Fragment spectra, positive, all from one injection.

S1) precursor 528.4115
strong (>30%): 85.1015 [C6H13+] 89.0600 [C4H9O2+] 133.0863
medium (5-30%): 83.0859 [C6H11+] 87.0443 [C4H7O2+] 117.0913 [C6H13O2+] 131.1070 [C7H15O2+] 141.1641 [C10H21+] 177.1126 [C8H17O4+] 273.2432 [C16H33O3+] 371.2286 [C16H35O9+ loss of C10H23N] 511.3853 [C26H55O9+ loss of NH3]
weak (<5%): 81.0702 95.0858 97.1016 99.1170 [C7H15+] 107.0706 117.0549 130.0865 131.0707 161.1177 201.1855 221.1385 [C10H21O5+] 229.2168 239.1492 283.1765 327.2024 528.4110 [C26H58NO9+ (precursor)]
Interpretation: Likely formula C26H54O9 ([M+NH4]+, ion C26H58NO9+). Class: Organooxygen compounds. Eluted at 10.1 min.
Candidates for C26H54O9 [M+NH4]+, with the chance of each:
CCCCCCCCCCOCCOCCOCCOCCOCCOCCOCCOCCO 0.46
CC(C)CCCCCCCOCCOCCOCCOCCOCCOCCOCCOCCO 0.05
none of these 0.49

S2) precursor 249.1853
strong (>30%): 175.1484 [C13H19+ loss of C3H6O2] 189.1640 [C14H21+ loss of C2H4O2] 249.1853 [C16H25O2+ (precursor)]
medium (5-30%): 79.0545 [C6H7+ loss of C10H18O2] 81.0702 [C6H9+ loss of C10H16O2] 93.0701 [C7H9+ loss of C9H16O2] 95.0857 [C7H11+ loss of C9H14O2] 105.0701 [C8H9+ loss of C8H16O2] 107.0857 [C8H11+ loss of C8H14O2] 109.1014 [C8H13+ loss of C8H12O2] 119.0857 [C9H11+ loss of C7H14O2] 121.1013 [C9H13+ loss of C7H12O2] 133.1014 135.1170 [C10H15+ loss of C6H10O2] 147.1170 [C11H15+ loss of C5H10O2] 161.0964 [C11H13O+ loss of C5H12O] 161.1328 [C12H17+ loss of C4H8O2] 171.1172 [C13H15+ loss of C3H10O2] 173.1329 [C13H17+ loss of C3H8O2] 175.1123 [C12H15O+ loss of C4H10O] 189.1279 [C13H17O+ loss of C3H8O] 193.0863 199.1484 [C15H19+ loss of CH6O2] 203.1798 [C15H23+ loss of CH2O2] 207.1747 [C14H23O+ loss of C2H2O] 217.1234 217.1588 [C15H21O+ loss of CH4O] 231.1751 [C16H23O+ loss of H2O]
Interpretation: Ion formula C16H25O2+; adduct and structure open. Eluted at 10.1 min.

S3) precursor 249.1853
strong (>30%): 95.0857 [C7H11+ loss of C9H14O2] 107.0857 [C8H11+ loss of C8H14O2] 119.0857 [C9H11+ loss of C7H14O2] 121.1013 [C9H13+ loss of C7H12O2] 133.1014 147.1170 [C11H15+ loss of C5H10O2] 175.1122 [C12H15O+ loss of C4H10O] 175.1484 [C13H19+ loss of C3H6O2] 189.1640 [C14H21+ loss of C2H4O2] 217.1230 217.1587 [C15H21O+ loss of CH4O] 249.1853 [C16H25O2+ (precursor)]
medium (5-30%): 81.0702 [C6H9+ loss of C10H16O2] 91.0543 [C7H7+ loss of C9H18O2] 93.0700 [C7H9+ loss of C9H16O2] 105.0701 [C8H9+ loss of C8H16O2] 109.1014 [C8H13+ loss of C8H12O2] 135.1170 [C10H15+ loss of C6H10O2] 157.1014 161.0964 [C11H13O+ loss of C5H12O] 161.1327 [C12H17+ loss of C4H8O2] 171.1171 [C13H15+ loss of C3H10O2] 173.1328 [C13H17+ loss of C3H8O2] 189.1279 [C13H17O+ loss of C3H8O] 199.1483 [C15H19+ loss of CH6O2] 203.1799 [C15H23+ loss of CH2O2] 231.1386 231.1750 [C16H23O+ loss of H2O]
Interpretation: Ion formula C16H25O2+; adduct and structure open. Eluted at 10.2 min.

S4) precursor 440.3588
strong (>30%): 89.0599 [C4H9O2+] 129.0912 [C7H13O2+] 133.0862 195.1231 [C8H19O5+]
medium (5-30%): 83.0858 [C6H11+] 85.1014 [C6H13+] 87.0807 [C5H11O+] 97.0650 [C6H9O+] 97.1014 [C7H13+] 101.0964 [C6H13O+] 111.1171 [C8H15+] 113.1327 [C8H17+] 117.0912 [C6H13O2+] 147.1018 [C7H15O3+] 171.1747 [C11H23O+] 177.1125 [C8H17O4+] 229.2168 [C14H29O2+] 253.1652 [C11H25O6+ loss of C11H25NO] 283.1757 [C12H27O7+ loss of C10H23N] 423.3324 [C22H47O7+ loss of NH3]
weak (<5%): 81.0702 87.0443 [C4H7O2+] 95.0857 [C7H11+] 107.0705 109.1015 [C8H13+] 117.0548 [C5H9O3+] 235.1534 311.2068 [C14H31O7+ loss of C8H19N]
Interpretation: Likely formula C22H46O7 ([M+NH4]+, ion C22H50NO7+). Class: Organooxygen compounds. Eluted at 10.3 min.
Candidates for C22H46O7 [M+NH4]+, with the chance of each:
CCCCCCCCCCOCCOCCOCCOCCOCCOCCO 0.35
none of these 0.65

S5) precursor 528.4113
strong (>30%): 89.0599 [C4H9O2+] 133.0862
medium (5-30%): 85.1014 [C6H13+] 87.0443 [C4H7O2+] 177.1125 [C8H17O4+] 283.1756 [C12H27O7+] 371.2283 [C16H35O9+ loss of C10H23N]
weak (<5%): 81.0702 83.0858 95.0858 97.1014 99.1170 107.0705 113.1326 117.0912 129.0912 130.0864 130.0948 131.0705 141.1640 171.1744 221.1386 229.2165 239.1492 273.2430 327.2016 341.2169 511.3851 [C26H55O9+ loss of NH3]
Interpretation: Likely formula C26H54O9 ([M+NH4]+, ion C26H58NO9+). Eluted at 10.3 min.
Candidates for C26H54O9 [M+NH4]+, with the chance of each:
CCCCCCCCCCC(O)COCCOCCOCCOCCOCCOCCOCCO 0.15
OCCCCCCCCCCCCOCCOCCOCCOCCOCCOCCOCCO (in silico) 0.05
CCCCCCCCCCCC(O)OCCOCCOCCOCCOCCOCCOCCO (in silico) 0.03
none of these 0.77

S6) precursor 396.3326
strong (>30%): 89.0599 [C4H9O2+] 113.1327 [C8H17+] 117.0912 [C6H13O2+] 133.0862 151.0968 [C6H15O4+] 379.3061 [C20H43O6+ loss of NH3]
medium (5-30%): 81.0702 [C6H9+] 83.0858 [C6H11+] 85.1014 [C6H13+] 95.0857 [C7H11+] 97.1013 [C7H13+] 101.0963 [C6H13O+] 103.0755 [C5H11O2+] 107.0856 [C8H11+] 109.1014 [C8H13+] 111.1170 [C8H15+] 117.0548 [C5H9O3+] 119.0859 [C9H11+] 121.1014 [C9H13+] 153.1639 [C11H21+] 171.1746 [C11H23O+] 191.1280 [C9H19O4+] 209.1386 [C9H21O5+ loss of C11H25NO] 229.2167 239.1494 [C10H23O6+ loss of C10H23N] 251.1279 267.1804 [C12H27O6+ loss of C8H19N] 378.2491
Interpretation: Likely formula C20H42O6 ([M+NH4]+, ion C20H46NO6+). Class: Organooxygen compounds. Eluted at 10.3 min.
Candidates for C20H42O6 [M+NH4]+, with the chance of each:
CCCCCCCCOCC(C)OCC(C)OCCOCCOCCO (in silico) 0.10
2-[2-[2-[2-(2-decoxyethoxy)ethoxy]ethoxy]ethoxy]ethanol, CCCCCCCCCCOCCOCCOCCOCCOCCO 0.04
none of these 0.86

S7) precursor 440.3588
strong (>30%): 89.0599 [C4H9O2+] 133.0861
medium (5-30%): 85.1014 [C6H13+] 177.1125 [C8H17O4+] 283.1756 [C12H27O7+ loss of C10H23N] 423.3321 [C22H47O7+ loss of NH3]
weak (<5%): 81.0703 83.0858 87.0443 93.0702 95.0857 97.1015 99.1170 107.0706 107.0858 109.1013 117.0912 121.1015 130.0864 141.1641 151.0968 185.1905 195.1229 221.1378 229.2168 239.1494 273.2431
Interpretation: Likely formula C22H46O7 ([M+NH4]+, ion C22H50NO7+). Class: Organooxygen compounds. Eluted at 10.4 min.
Candidates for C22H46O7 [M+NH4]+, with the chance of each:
CCCCCCCCCCOCCOCCOCCOCCOCCOCCO 0.45
CC(C)CCCCCCCOCCOCCOCCOCCOCCOCCO 0.06
none of these 0.49

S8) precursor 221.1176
strong (>30%): 161.0961 [C11H13O+ loss of C2H4O2] 165.0545 [C9H9O3+ loss of C4H8] 179.1065 [C11H15O2+ loss of C2H2O] 221.1172 [C13H17O3+ (precursor)]
medium (5-30%): 137.0597 [C8H9O2+ loss of C5H8O] 147.1168 [C11H15+ loss of C2H2O3] 175.1117 [C12H15O+ loss of CH2O2] 203.1065 [C13H15O2+ loss of H2O]
weak (<5%): 91.0541 105.0698 119.0854 121.0647 133.1011 147.0804 151.0754 161.1317 189.1273 193.1222
Interpretation: Ion formula C13H17O3+; adduct and structure open. Eluted at 10.4 min.

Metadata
Source given for the study: environmental samples
Mass spectrometer: Q Exactive
Study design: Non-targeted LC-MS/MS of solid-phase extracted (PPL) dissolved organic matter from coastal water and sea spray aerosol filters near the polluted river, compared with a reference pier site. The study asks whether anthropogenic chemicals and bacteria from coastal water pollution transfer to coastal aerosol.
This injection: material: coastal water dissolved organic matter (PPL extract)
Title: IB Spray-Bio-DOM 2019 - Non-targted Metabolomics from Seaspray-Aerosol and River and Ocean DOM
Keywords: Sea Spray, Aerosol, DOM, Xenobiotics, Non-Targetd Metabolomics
